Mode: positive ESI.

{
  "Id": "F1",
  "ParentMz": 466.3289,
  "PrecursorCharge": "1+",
  "data": [[98.984,6,"H4O4P+"],[155.010,7,"C3H8O5P+"],[294.315,100,"C20H40N+"],[295.319,22],[312.326,17,"C20H42NO+"],[313.330,4],[392.296,5]]
}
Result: Ion C23H49NO6P+, likely [M+H]+ of C23H48NO6P; structure open. Class: Glycerophospholipids. Confidence 0.98. Elutes at 7.4 min.
Structure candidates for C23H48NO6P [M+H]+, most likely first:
9% CCCCCCCCC=CCCCCCCCCNCCOP(=O)(O)OCC(O)CO (in silico)
91% something else

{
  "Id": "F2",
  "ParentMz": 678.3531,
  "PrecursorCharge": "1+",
  "data": [[126.023,7,"C2H8NO3S+"],[208.062,5],[227.145,7],[319.241,9,"C24H31+"],[337.253,34],[338.257,9],[462.268,100,"C22H40NO9+"],[463.271,29],[464.273,8],[480.279,12,"C22H42NO10+"]]
}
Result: Ion C32H56NO12S+, likely [M+H]+ of C32H55NO12S; structure open. Class: Steroids and steroid derivatives. Confidence 0.95. Elutes at 4.3 min.
Structure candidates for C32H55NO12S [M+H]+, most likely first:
43% CC(CCC(=O)NCCS(=O)(=O)O)C1CCC2C3C(O)CC4CC(OC5OC(CO)C(O)C(O)C5O)CCC4(C)C3CC(O)C12C
57% something else

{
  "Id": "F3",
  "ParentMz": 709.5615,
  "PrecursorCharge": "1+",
  "data": [[109.100,14],[151.147,11,"C11H19+"],[161.133,11],[163.148,14,"C12H19+"],[165.163,16,"C12H21+"],[175.148,14,"C13H19+"],[245.227,74,"C18H29+"],[263.236,100,"C18H31O+"],[264.241,22],[337.274,39,"C21H37O3+"]]
}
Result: Composition C42H77O8+; not identified further. Confidence 1.00. Elutes at 7.8 min.

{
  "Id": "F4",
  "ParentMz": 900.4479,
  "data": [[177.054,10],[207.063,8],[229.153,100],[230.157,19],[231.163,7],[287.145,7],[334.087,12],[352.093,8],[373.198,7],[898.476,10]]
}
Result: Not annotated. Elutes at 4.0 min.

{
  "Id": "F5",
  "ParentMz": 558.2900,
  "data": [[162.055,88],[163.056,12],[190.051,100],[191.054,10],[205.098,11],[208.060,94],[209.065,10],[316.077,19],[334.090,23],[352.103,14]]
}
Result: No confident match or formula. Elutes at 3.6 min.

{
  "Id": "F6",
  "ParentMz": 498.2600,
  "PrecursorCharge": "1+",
  "data": [[120.082,4],[145.029,26,"C9H5O2+"],[177.055,100,"C10H9O3+"],[178.058,11],[234.112,32,"C13H16NO3+"],[235.117,6],[305.185,10,"C17H25N2O3+"],[322.210,22],[323.215,5]]
}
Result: [M+H]+ of C27H35N3O6. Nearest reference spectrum Di-feruloyl-spermidine, c1c(C=CC(=O)NCCCNCCCCNC(=O)C=Cc2ccc(O)c(OC)c2)ccc(O)c1OC; the fit is partial, so an isomer is as likely. (Phenols). Elutes at 3.8 min.

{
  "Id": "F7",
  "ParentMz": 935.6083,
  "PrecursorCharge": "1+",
  "data": [[104.106,12,"C5H14NO+"],[184.073,18,"C5H15NO4P+"],[468.306,100,"C22H47NO7P+"],[469.312,31],[470.328,4],[490.287,7],[935.604,8,"C44H93N2O14P2+ precursor"]]
}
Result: Composition C44H93N2O14P2+; not identified further. Class: Glycerophospholipids. Confidence 0.98. Elutes at 6.1 min.

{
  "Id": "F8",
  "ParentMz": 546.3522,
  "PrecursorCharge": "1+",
  "data": [[86.096,5,"C5H12N+"],[104.107,52,"C5H14NO+"],[146.982,35,"C2H5NaO4P+"],[184.074,8],[341.305,28,"C21H41O3+"],[443.248,5],[487.279,100,"C23H45NaO7P+ (C3H9N lost)"],[488.282,28],[489.282,6],[546.356,7,"C26H54NNaO7P+ precursor"]]
}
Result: LPC 18:0, C26H54NO7P, [M+Na]+ (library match). (lysophosphatidylcholine). Elutes at 7.3 min.

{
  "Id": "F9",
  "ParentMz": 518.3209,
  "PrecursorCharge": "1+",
  "data": [[86.096,10,"C5H12N+"],[104.108,50,"C5H14NO+"],[124.999,7],[146.983,56,"C4H4O4P+"],[184.074,100],[185.078,8],[313.273,41,"C19H37O3+"],[314.279,13],[459.249,49],[460.250,9]]
}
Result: Composition C24H50NNaO7P+; not identified further. Class: Glycerophospholipids. Confidence 1.00. Elutes at 6.6 min.

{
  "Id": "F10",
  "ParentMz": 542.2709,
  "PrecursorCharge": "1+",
  "data": [[187.144,64,"C9H19N2O2+"],[200.092,52,"C9H14NO4+"],[218.102,69,"C9H16NO5+"],[236.113,57,"C9H18NO6+"],[251.140,38,"C16H17N3+•"],[265.154,97,"C14H21N2O3+"],[279.170,76,"C15H23N2O3+"],[295.167,100,"C18H21N3O+•"],[313.177,67,"C18H23N3O2+•"],[331.186,43,"C15H27N2O6+"]]
}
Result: Ion C25H40N3O10+, likely [M+H]+ of C25H39N3O10; structure open. Class: Carboxylic acids and derivatives. Confidence 0.94. Elutes at 3.4 min.
Structure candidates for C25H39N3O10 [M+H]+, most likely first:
18% CC(C)CC(NC(=O)C(NCC(=O)C(O)C(O)C(O)CO)C(C)O)C(=O)NC(Cc1ccccc1)C(=O)O (in silico)
3% CCC(C)C(NC(=O)C(NCC(=O)C(O)C(O)C(O)CO)C(C)O)C(=O)NC(Cc1ccccc1)C(=O)O (in silico)
79% something else

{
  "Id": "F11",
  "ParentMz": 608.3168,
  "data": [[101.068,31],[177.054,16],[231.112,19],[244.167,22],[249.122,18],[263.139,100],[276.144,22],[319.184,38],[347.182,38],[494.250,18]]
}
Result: Unknown. Elutes at 3.7 min.

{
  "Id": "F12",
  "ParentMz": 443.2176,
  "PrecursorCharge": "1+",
  "data": [[117.033,8,"C8H5O+"],[137.059,8,"C8H9O2+"],[145.028,62,"C9H5O2+"],[146.033,4],[149.061,7],[177.054,100,"C10H9O3+"],[178.057,10],[250.144,14],[267.170,10,"C14H23N2O3+"]]
}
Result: Composition C24H31N2O6+; not identified further. Class: Cinnamic acids and derivatives. Confidence 0.95. Elutes at 4.2 min.

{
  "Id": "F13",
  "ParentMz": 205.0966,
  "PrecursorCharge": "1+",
  "data": [[91.054,46,"C7H7+"],[115.055,73,"C9H7+ (C2H6N2O2 lost)"],[117.057,62,"C8H7N+•"],[118.065,100,"C8H8N+ (*c1c[nH]c2ccccc12)"],[119.067,16],[130.064,29,"C9H8N+ indolylmethyl (quinolinium)"],[132.081,24,"C9H10N+ (*Cc1c[nH]c2ccccc12)"],[142.065,37,"C10H8N+ (CH5NO2 lost)"],[143.072,65,"C10H9N+•"],[144.079,26]]
}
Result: C11H12N2O2, seen as [M+H]+. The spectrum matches Tryptophan, NC(Cc1c[nH]c2ccccc12)C(=O)O (MSI level 2). Class: Indoles and derivatives. Elutes at 2.4 min.

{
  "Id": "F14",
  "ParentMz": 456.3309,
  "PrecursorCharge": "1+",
  "data": [[85.028,67,"C4H5O2+"],[135.117,45,"C10H15+"],[144.103,31],[147.113,20],[149.128,28],[249.226,18],[259.204,21],[277.216,68,"C18H29O2+"],[278.224,21,"C18H30O2+•"],[456.332,100,"C25H46NO6+ precursor"]]
}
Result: CAR 18:2;O2, C25H45NO6, [M+H]+; acylcarnitine by its class-specific fragments. Elutes at 6.1 min.

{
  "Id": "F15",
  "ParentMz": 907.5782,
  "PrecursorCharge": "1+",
  "data": [[313.272,49,"C19H37O3+"],[314.277,10],[436.282,26,"C21H43NO6P+"],[437.282,7],[454.292,100,"C21H45NO7P+"],[455.297,24],[456.296,5]]
}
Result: Composition C42H89N2O14P2+; not identified further. Class: Glycerophospholipids. Confidence 1.00. Elutes at 6.6 min.

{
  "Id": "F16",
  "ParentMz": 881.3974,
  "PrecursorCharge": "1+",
  "data": [[177.054,65,"C10H9O3+"],[178.057,7],[265.154,74,"C14H21N2O3+"],[266.156,11],[291.134,9,"C15H19N2O4+"],[441.202,100,"C24H29N2O6+"],[442.204,25]]
}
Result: Composition C48H57N4O12+; not identified further. Confidence 0.97. Elutes at 4.4 min.

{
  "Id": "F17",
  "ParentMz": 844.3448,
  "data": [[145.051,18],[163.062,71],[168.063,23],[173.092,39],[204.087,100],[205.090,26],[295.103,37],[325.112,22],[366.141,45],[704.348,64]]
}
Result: No confident match or formula. Elutes at 2.5 min.

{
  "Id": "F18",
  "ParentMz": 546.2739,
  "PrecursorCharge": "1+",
  "data": [[85.030,25],[95.085,10,"C7H11+"],[123.043,28,"C7H7O2+"],[144.100,9],[149.057,10],[277.216,21,"C18H29O2+"],[305.209,88,"C19H29O3+"],[306.211,15],[466.315,100,"C26H44NO6+ (SO3 lost)"],[467.311,18]]
}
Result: Ion C26H44NO9S+, likely [M+H]+ of C26H43NO9S; structure open. Confidence 0.90. Elutes at 5.2 min.
Structure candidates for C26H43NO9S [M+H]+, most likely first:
22% C[N+](C)(C)CC(CC(=O)[O-])OC(=O)CCCCCCCCCCCCc1cc(O)cc(OS(=O)(=O)O)c1 (in silico)
78% something else

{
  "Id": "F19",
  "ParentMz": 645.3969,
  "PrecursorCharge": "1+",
  "data": [[165.092,8],[166.098,7],[199.023,22,"C8H7O6+"],[319.215,11],[321.242,5,"C20H33O3+"],[469.366,100],[470.368,23],[471.363,5,"C25H52NaO6+"],[627.373,6],[645.395,29,"C35H58NaO9+ precursor"]]
}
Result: Ion C35H58NaO9+, likely [M+Na]+ of C35H58O9; structure open. Confidence 0.92. Elutes at 7.5 min.

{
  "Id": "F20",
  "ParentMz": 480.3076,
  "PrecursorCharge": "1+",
  "data": [[95.085,13,"C7H11+"],[97.103,7],[107.082,6],[109.101,11,"C8H13+"],[111.115,10],[184.079,12],[265.254,10],[308.289,8],[339.290,100,"C21H39O3+"],[340.288,15]]
}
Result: Composition C23H47NO7P+; not identified further. Class: Glycerophospholipids. Confidence 1.00. Elutes at 6.6 min.

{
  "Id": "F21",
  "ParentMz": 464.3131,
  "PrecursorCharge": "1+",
  "data": [[95.086,4,"C7H11+"],[98.984,6,"H4O4P+"],[155.010,8,"C3H8O5P+"],[292.299,100,"C20H38N+"],[293.301,18],[310.309,26,"C20H40NO+"],[311.308,4],[390.277,4,"C20H41NO4P+ (C3H6O2 lost)"]]
}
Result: Ion C23H47NO6P+, likely [M+H]+ of C23H46NO6P; structure open. Class: Glycerophospholipids. Confidence 0.99. Elutes at 6.9 min.
Structure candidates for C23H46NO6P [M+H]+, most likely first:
14% CCCCCC=CCC=CCCCCCCCCNCCOP(=O)(O)OCC(O)CO (in silico)
86% something else

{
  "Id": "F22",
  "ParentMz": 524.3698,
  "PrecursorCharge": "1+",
  "data": [[104.107,27,"C5H14NO+"],[184.074,100],[185.074,12],[524.375,4,"C26H55NO7P+ precursor"]]
}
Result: LPC 18:0, C26H54NO7P, [M+H]+; lysophosphatidylcholine by its class-specific fragments. Elutes at 7.9 min.

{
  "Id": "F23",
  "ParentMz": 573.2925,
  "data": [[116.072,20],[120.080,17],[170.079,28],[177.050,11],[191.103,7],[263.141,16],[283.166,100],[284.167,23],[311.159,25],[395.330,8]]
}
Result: Not annotated. Elutes at 5.1 min.

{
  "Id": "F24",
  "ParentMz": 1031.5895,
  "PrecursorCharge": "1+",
  "data": [[126.022,5,"C2H8NO3S+"],[462.269,20],[463.269,5],[480.276,100,"C26H42NO5S+"],[481.280,30],[482.286,9],[498.287,35],[499.291,8],[516.298,9,"C26H46NO7S+"],[1031.583,7,"C52H91N2O14S2+ precursor"]]
}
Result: Composition C52H91N2O14S2+; not identified further. Class: Steroids and steroid derivatives. Confidence 1.00. Elutes at 4.3 min.

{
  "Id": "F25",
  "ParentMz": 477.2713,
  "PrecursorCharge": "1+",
  "data": [[101.072,6],[116.070,26,"C5H10NO2+"],[120.081,35,"C8H10N+"],[142.122,5,"C8H16NO+"],[187.144,100,"C9H19N2O2+"],[188.147,10],[215.139,14,"C10H19N2O3+"],[263.138,16,"C14H19N2O3+"]]
}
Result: Ion C24H37N4O6+, likely [M+H]+ of C24H36N4O6; structure open. Class: Polypeptides. Confidence 0.96. Elutes at 3.8 min.
Structure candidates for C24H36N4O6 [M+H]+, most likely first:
19% CCC(C)C(NC(=O)C(N)C(C)O)C(=O)NC(Cc1ccccc1)C(=O)N1CCCC1C(=O)O (in silico)
3% CC(C)CC(NC(=O)C(N)C(C)O)C(=O)NC(Cc1ccccc1)C(=O)N1CCCC1C(=O)O (in silico)
78% something else

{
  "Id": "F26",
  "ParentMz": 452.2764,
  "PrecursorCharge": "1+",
  "data": [[109.102,6,"C8H13+"],[121.101,7,"C9H13+"],[135.117,8,"C10H15+"],[155.011,6],[219.211,6,"C16H27+"],[237.220,6,"C16H29O+"],[280.263,27,"C18H34NO+"],[281.266,5],[311.257,100,"C19H35O3+"],[312.261,21]]
}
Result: [M+H]+ of LPE 16:1, C21H42NO7P (rule-based lipid annotation). Elutes at 6.2 min.

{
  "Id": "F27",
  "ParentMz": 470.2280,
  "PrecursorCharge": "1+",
  "data": [[136.075,5],[145.027,9],[146.164,7,"C7H20N3+"],[163.039,83,"C9H7O3+"],[164.041,7],[220.097,100,"C12H14NO3+"],[221.102,9],[237.120,6],[291.171,20,"C16H23N2O3+"],[308.198,19,"C18H28O4+•"]]
}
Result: [M+H]+ of C25H31N3O6. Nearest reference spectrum Di-caffeoyl-spermidine, O=C(C=Cc1ccc(O)c(O)c1)NCCCCNCCCNC(=O)C=Cc1ccc(O)c(O)c1; the fit is partial, so an isomer is as likely. Elutes at 3.4 min.

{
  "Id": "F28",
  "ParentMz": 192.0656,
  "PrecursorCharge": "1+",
  "data": [[91.054,19,"C7H7+"],[101.037,4,"C8H5+ (C2H5NO3 lost)"],[104.050,21,"C7H6N+ (C3H4O3 lost)"],[105.054,4],[128.049,100,"C9H6N+ (CH2O2 + H2O lost)"],[129.051,15],[132.045,22,"C8H6NO+ (C2H4O2 lost)"],[146.060,56,"C9H8NO+ (CH2O2 lost)"],[147.064,7]]
}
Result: C10H9NO3, [M+H]+: (2-oxo-2,3-dihydro-1H-indol-3-yl)acetic acid or an isomer (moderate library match). O=C(O)CC1C(=O)Nc2ccccc21 The spectrum does not separate it from 2-oxo-1,2,3,4-tetrahydroquinoline-4-carboxylic acid (O=C1CC(C(=O)O)c2ccccc2N1). Belongs to Organoheterocyclic compounds / Indoles and derivatives. Elutes at 3.2 min.

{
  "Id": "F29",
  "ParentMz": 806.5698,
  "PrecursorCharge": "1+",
  "data": [[146.969,4],[184.041,4],[184.073,100,"C5H15NO4P+"],[185.077,6],[403.274,11],[404.280,5],[427.283,19,"C27H39O4+"],[428.281,5]]
}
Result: phosphatidylcholine; PC 38:6; C46H80NO8P; [M+H]+. Elutes at 8.0 min.

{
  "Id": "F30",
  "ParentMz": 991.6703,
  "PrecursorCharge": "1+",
  "data": [[104.107,6,"C5H14NO+"],[184.074,7],[496.340,100],[497.343,26],[991.672,25,"C48H101N2O14P2+ precursor"]]
}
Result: Composition C48H101N2O14P2+; not identified further. Class: Glycerophospholipids. Confidence 0.98. Elutes at 6.6 min.

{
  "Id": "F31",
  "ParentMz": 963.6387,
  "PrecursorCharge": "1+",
  "data": [[341.305,41,"C21H41O3+"],[342.310,10],[421.275,4],[464.314,22],[465.315,5],[482.325,100,"C30H44NO4+"],[483.329,24],[484.330,5]]
}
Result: Composition C46H97N2O14P2+; not identified further. Class: Glycerophospholipids. Confidence 0.95. Elutes at 7.2 min.

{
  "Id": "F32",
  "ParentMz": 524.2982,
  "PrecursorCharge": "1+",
  "data": [[98.985,20,"H4O4P+"],[104.106,18,"C5H14NO+"],[107.086,12,"C8H11+"],[121.101,10,"C9H13+"],[155.011,24],[184.074,56],[339.288,100,"C21H39O3+"],[340.291,27],[341.291,10],[352.284,16,"C21H38NO3+"]]
}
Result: Lipid LPS 18:1 (C24H46NO9P, [M+H]+); chains and positions are not fixed. Confidence 0.94. Elutes at 6.6 min.

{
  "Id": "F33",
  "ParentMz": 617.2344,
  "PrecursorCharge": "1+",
  "data": [[116.070,6,"C5H10NO2+"],[145.028,14,"C9H5O2+"],[177.054,100,"C10H9O3+"],[178.057,11],[196.139,4],[265.155,5]]
}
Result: Ion C30H37N2O12+, likely [M+H]+ of C30H36N2O12; structure open. Confidence 0.91. Elutes at 3.6 min.
Structure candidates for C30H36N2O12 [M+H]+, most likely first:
20% COc1cc(C=CC(=O)NCCCCNC(=O)C=Cc2ccc(OC3OC(C(=O)O)C(O)C(O)C3O)c(OC)c2)ccc1O (in silico)
80% something else

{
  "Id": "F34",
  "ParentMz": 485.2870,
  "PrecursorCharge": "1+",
  "data": [[95.086,7],[98.984,17],[123.119,5],[155.010,22,"C3H8O5P+"],[173.020,10,"C3H10O6P+"],[184.071,5],[239.237,5,"C16H31O+"],[313.273,100,"C19H37O3+"],[314.277,24],[315.285,5]]
}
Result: [M+H]+ of C22H45O9P. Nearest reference: LPG 16:0; the fit is partial. Belongs to lysophosphatidylglycerol. Elutes at 6.5 min.

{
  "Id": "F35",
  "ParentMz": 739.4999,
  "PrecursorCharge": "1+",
  "data": [[86.094,33],[116.070,39,"C5H10NO2+"],[120.081,27,"C8H10N+"],[184.071,16,"C7H10N3O3+"],[233.168,19],[263.139,100,"C14H19N2O3+"],[264.142,29],[359.257,15,"C23H35O3+"],[459.357,79,"C28H47N2O3+"],[460.356,35,"C32H46NO+"]]
}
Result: Ion C42H67N4O7+, likely [M+H]+ of C42H66N4O7; structure open. Class: Carboxylic acids and derivatives. Confidence 0.95. Elutes at 7.9 min.

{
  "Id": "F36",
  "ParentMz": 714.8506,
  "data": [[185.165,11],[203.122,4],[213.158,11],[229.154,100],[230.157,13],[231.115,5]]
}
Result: No annotation. Elutes at 3.7 min.

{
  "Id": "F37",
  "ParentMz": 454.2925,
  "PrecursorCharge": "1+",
  "data": [[95.085,4,"C7H11+"],[98.984,8,"H4O4P+"],[155.010,5,"C3H8O5P+"],[239.237,4,"C16H31O+"],[282.279,31,"C18H36NO+"],[283.281,6],[313.273,100,"C19H37O3+"],[314.277,20]]
}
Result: lysophosphatidylethanolamine; LPE 16:0; C21H44NO7P; [M+H]+. Elutes at 6.5 min.

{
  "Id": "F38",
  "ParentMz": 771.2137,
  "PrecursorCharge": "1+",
  "data": [[175.037,8],[207.065,100,"C11H11O4+"],[208.068,13],[249.072,6],[283.060,5,"C16H11O5+"],[337.070,6,"C19H13O6+"],[367.085,6],[369.122,11],[391.077,5],[561.143,4,"C23H29O16+"]]
}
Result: Composition C37H39O18+; not identified further. Confidence 1.00. Elutes at 3.7 min.

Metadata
Organism or sample type: Mus musculus
Acquired on: maXis
Preparation in this study: Frozen tissue extracted with methanol-water (7:3), sulfadimethoxine internal standard; reverse phase C18 LC, ESI positive, maXis Impact HD QTOF.
Sample: treatment: gavage of phenylalanocholic, leucocholic and tyrosocholic acid mix; material: colon; method: C18 reverse phase, ESI positive, maXis Impact HD; background: antibiotic treated (ampicillin, vancomycin, neomycin, metronidazole); extract: methanol-water (7:3); health: healthy
Project: Antibiotic Mice All Tissue
